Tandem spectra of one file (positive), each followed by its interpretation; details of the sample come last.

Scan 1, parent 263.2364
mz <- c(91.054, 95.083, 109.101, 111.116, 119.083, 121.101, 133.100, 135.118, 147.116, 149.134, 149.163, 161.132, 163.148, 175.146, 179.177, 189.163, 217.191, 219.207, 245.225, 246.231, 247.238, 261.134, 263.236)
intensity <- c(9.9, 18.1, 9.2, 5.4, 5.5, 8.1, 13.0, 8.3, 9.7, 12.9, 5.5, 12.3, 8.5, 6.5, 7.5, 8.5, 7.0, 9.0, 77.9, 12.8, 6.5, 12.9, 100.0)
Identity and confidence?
The ion is C18H31O+. Possibly formed in the source. RT = 10.8 min.
Annotated peaks: 91.054: C7H7+ | 109.101: C8H13+ | 111.116: C8H15+ | 121.101: C9H13+ | 133.100: C10H13+ | 147.116: C11H15+ | 161.132: C12H17+ | 163.148: C12H19+ | 189.163: C14H21+ (C4H10O lost) | 245.225: C18H29+ (H2O lost) | 263.236: precursor

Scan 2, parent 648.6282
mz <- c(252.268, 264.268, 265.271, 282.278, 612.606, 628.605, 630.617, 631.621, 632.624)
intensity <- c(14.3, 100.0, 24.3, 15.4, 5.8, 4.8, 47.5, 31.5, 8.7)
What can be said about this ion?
[M+H]+ of Cer 18:1;O2/24:1, C42H81NO3 (rule-based lipid annotation). RT = 10.9 min.
Annotated peaks: 252.268: C17H34N+ | 264.268: C18H34N+ | 282.278: C18H36NO+ | 612.606: C42H78NO+ (2 H2O lost) | 630.617: C42H80NO2+ (H2O lost)

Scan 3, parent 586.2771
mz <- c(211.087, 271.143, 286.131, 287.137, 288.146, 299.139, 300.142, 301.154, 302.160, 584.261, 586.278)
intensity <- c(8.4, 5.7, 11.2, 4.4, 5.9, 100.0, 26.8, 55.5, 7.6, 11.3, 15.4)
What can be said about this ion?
Not annotated. RT = 11.0 min

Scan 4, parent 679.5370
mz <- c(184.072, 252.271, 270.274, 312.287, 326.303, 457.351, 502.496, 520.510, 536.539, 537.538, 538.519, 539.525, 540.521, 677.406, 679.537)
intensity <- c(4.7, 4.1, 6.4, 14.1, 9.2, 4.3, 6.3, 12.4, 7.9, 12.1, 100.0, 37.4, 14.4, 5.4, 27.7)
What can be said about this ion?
Likely formula C36H75N2O7P ([M+H]+, ion C36H76N2O7P+). RT = 11.1 min.
Annotated peaks: 184.072: C5H15NO4P+ | 502.496: C34H64NO+ | 520.510: C34H66NO2+ | 536.539: C35H70NO2+ | 538.519: C34H68NO3+ | 679.537: precursor

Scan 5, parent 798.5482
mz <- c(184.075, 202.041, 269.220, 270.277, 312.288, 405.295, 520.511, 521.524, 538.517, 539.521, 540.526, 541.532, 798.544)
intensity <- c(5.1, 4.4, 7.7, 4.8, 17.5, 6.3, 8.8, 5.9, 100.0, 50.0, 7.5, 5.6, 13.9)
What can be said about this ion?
Likely formula C40H80NO12P ([M+H]+, ion C40H81NO12P+). RT = 11.1 min.
Annotated peaks: 184.075: C12H10NO+ | 312.288: C19H38NO2+ | 538.517: C34H68NO3+ | 541.532: C38H69O+ | 798.544: precursor

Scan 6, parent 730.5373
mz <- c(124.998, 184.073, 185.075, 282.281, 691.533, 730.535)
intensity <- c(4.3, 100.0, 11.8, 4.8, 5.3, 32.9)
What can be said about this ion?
phosphatidylcholine; PC 32:2; C40H76NO8P; [M+H]+. Only the total of carbons and double bonds is known. RT = 11.1 min.
Annotated peaks: 184.073: C5H15NO4P+ | 730.535: precursor

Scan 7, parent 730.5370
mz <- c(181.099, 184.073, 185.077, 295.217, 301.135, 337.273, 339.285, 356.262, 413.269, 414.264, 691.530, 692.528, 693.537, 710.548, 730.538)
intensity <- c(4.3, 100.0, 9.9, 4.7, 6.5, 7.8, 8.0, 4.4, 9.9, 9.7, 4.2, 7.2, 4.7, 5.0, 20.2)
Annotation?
Lipid: PC 32:2 (C40H76NO8P, [M+H]+). RT = 11.1 min.
Annotated peaks: 181.099: C7H18O3P+ | 184.073: C5H15NO4P+ | 337.273: C21H37O3+ | 730.538: precursor

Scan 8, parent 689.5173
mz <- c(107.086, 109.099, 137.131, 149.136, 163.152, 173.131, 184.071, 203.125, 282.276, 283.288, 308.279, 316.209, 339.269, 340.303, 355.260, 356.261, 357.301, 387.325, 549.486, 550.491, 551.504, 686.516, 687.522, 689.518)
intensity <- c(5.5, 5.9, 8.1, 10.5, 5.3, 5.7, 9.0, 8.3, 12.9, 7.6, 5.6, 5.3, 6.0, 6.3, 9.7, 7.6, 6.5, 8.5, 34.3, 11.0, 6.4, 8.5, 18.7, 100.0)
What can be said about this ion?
Unassigned. RT = 11.3 min

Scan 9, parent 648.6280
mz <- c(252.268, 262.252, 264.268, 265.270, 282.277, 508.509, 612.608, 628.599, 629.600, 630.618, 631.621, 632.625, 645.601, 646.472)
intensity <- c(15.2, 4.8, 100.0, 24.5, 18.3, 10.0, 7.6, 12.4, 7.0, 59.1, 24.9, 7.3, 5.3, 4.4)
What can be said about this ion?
Cer 18:1;O2/24:1, C42H81NO3, [M+H]+; ceramide by its class-specific fragments. RT = 11.4 min.
Annotated peaks: 252.268: C17H34N+ | 262.252: C18H32N+ | 264.268: C18H34N+ | 282.277: C18H36NO+ | 508.509: C33H66NO2+ | 612.608: C42H78NO+ (2 H2O lost) | 630.618: C42H80NO2+ (H2O lost)

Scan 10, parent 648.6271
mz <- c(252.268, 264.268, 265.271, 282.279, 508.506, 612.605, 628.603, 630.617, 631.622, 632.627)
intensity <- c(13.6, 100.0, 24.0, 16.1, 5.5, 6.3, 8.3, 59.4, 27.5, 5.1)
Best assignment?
Fragments are those of a ceramide. Mass fits Cer 18:1;O2/24:1, C42H81NO3, as [M+H]+. Double-bond positions are not determined. RT = 11.5 min.
Annotated peaks: 252.268: C17H34N+ | 264.268: C18H34N+ | 282.279: C18H36NO+ | 508.506: C33H66NO2+ | 612.605: C42H78NO+ (2 H2O lost) | 630.617: C42H80NO2+ (H2O lost)

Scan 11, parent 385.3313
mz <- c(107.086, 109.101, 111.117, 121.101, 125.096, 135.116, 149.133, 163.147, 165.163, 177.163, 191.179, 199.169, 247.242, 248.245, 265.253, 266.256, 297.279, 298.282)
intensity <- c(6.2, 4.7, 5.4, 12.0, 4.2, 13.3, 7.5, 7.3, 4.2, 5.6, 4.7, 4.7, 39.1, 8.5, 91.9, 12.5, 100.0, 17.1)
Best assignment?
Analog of Methyl 12-hydroxyoctadecanoate (CCCCCCC(O)CCCCCCCCCCC(=O)OC); mass difference +70.0419, +C4H6O. Formula C23H44O4, [M+H]+. Treat the relationship as a lead only. RT = 11.5 min.
Annotated peaks: 107.086: C8H11+ | 109.101: C8H13+ | 111.117: C8H15+ | 121.101: C9H13+ | 125.096: C8H13O+ | 135.116: C10H15+ | 149.133: C11H17+ | 163.147: C12H19+ | 165.163: C12H21+ | 177.163: C13H21+ | 191.179: C14H23+ | 199.169: C12H23O2+ | 265.253: C18H33O+ | 297.279: C19H37O2+ (C4H8O2 lost)

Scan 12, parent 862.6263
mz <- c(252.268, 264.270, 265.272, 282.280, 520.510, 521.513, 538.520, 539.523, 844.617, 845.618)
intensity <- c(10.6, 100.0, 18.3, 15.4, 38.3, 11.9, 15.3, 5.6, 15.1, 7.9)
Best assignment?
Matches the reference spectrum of Hex2Cer 18:1;O2/16:0: C46H87NO13, ion [M+H]+. RT = 11.6 min.
Annotated peaks: 252.268: C17H34N+ | 282.280: C18H36NO+ | 520.510: C34H66NO2+ | 538.520: C34H68NO3+ | 844.617: C46H86NO12+ (H2O lost)

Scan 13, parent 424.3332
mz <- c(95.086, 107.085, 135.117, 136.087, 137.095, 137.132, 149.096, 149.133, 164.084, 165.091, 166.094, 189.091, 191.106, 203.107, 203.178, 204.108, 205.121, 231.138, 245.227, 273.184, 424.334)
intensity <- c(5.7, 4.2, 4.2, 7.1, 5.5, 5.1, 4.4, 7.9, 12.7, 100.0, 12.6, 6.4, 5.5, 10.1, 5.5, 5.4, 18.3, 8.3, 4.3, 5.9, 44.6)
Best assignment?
Precursor ion composition C29H44O2+; no structure assigned. RT = 11.6 min.
Annotated peaks: 95.086: C7H11+ | 107.085: C8H11+ | 135.117: C10H15+ | 137.095: C9H13O+ | 137.132: C10H17+ | 149.096: C10H13O+ | 149.133: C11H17+ | 164.084: C10H12O2+• | 165.091: C10H13O2+ | 189.091: C12H13O2+ | 191.106: C12H15O2+ | 203.107: C13H15O2+ | 203.178: C15H23+ | 205.121: C13H17O2+ | 231.138: C15H19O2+ | 245.227: C18H29+ | 273.184: C18H25O2+ | 424.334: precursor

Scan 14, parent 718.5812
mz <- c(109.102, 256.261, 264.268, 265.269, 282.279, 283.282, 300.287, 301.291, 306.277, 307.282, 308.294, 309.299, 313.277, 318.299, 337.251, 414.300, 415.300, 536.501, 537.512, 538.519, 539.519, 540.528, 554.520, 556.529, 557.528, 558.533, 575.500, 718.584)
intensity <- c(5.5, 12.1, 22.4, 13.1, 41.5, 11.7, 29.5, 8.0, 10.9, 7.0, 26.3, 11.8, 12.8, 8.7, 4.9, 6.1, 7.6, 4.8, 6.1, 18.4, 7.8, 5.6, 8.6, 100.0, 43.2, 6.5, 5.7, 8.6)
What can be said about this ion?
[M+H]+ of HexCer 34:0;O3, C40H79NO9. RT = 11.7 min.
Annotated peaks: 109.102: C8H13+ | 264.268: C18H34N+ | 282.279: C18H36NO+ | 308.294: C20H38NO+ | 313.277: C22H35N+• | 318.299: C18H40NO3+ | 337.251: C24H33O+ | 536.501: C34H66NO3+ | 538.519: C34H68NO3+ | 556.529: C34H70NO4+ | 557.528: C38H69O2+ | 575.500: C37H67O4+ | 718.584: precursor

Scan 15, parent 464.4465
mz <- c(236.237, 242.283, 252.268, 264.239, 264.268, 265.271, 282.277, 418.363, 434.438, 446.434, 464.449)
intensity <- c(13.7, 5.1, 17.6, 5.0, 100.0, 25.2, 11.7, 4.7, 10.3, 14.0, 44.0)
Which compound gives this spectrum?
The ion is C30H58NO2+. Class: Sphingolipids. RT = 11.8 min.
Annotated peaks: 236.237: C16H30N+ | 242.283: C16H36N+ | 252.268: C17H34N+ | 264.268: C18H34N+ | 282.277: C18H36NO+ | 446.434: C30H56NO+ (H2O lost) | 464.449: precursor

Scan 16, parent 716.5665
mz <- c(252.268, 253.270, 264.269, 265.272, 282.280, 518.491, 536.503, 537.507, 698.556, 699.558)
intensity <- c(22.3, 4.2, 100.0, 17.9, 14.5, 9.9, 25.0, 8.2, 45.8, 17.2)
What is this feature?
Likely formula C40H77NO9 ([M+H]+, ion C40H78NO9+). RT = 11.9 min.
Annotated peaks: 252.268: C17H34N+ | 264.269: C18H34N+ | 282.280: C18H36NO+ | 518.491: C34H64NO2+ | 536.503: C34H66NO3+ | 698.556: C40H76NO8+ (H2O lost)

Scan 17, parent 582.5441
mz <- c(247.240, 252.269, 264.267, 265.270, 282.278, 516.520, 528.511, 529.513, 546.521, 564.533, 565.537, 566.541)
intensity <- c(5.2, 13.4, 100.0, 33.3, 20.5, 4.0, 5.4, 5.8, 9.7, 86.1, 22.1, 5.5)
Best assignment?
Likely formula C36H71NO4 ([M+H]+, ion C36H72NO4+). Class: Sphingolipids. RT = 11.9 min.
Annotated peaks: 252.269: C17H34N+ | 264.267: C18H34N+ | 282.278: C18H36NO+ | 546.521: C36H68NO2+ (2 H2O lost) | 564.533: C36H70NO3+ (H2O lost)

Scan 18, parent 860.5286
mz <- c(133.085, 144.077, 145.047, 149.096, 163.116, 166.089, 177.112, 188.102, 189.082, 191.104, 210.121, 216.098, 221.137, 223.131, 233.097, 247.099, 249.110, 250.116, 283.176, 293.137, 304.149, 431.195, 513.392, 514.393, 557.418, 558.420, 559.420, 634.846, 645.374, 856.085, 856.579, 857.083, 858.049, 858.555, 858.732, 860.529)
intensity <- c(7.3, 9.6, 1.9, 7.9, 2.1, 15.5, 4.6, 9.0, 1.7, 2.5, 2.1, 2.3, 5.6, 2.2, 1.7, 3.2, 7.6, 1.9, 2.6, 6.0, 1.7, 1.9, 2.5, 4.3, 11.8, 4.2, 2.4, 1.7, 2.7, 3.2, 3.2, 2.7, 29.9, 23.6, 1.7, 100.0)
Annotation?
No annotation. RT = 12.0 min

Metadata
Species: Homo sapiens
Mass spectrometer: maXis
Study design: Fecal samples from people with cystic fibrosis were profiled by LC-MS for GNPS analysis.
Sample: material: feces; clinical group: cystic fibrosis
Study: CF Fecal study
Keywords: cystic fibrosis, fecal
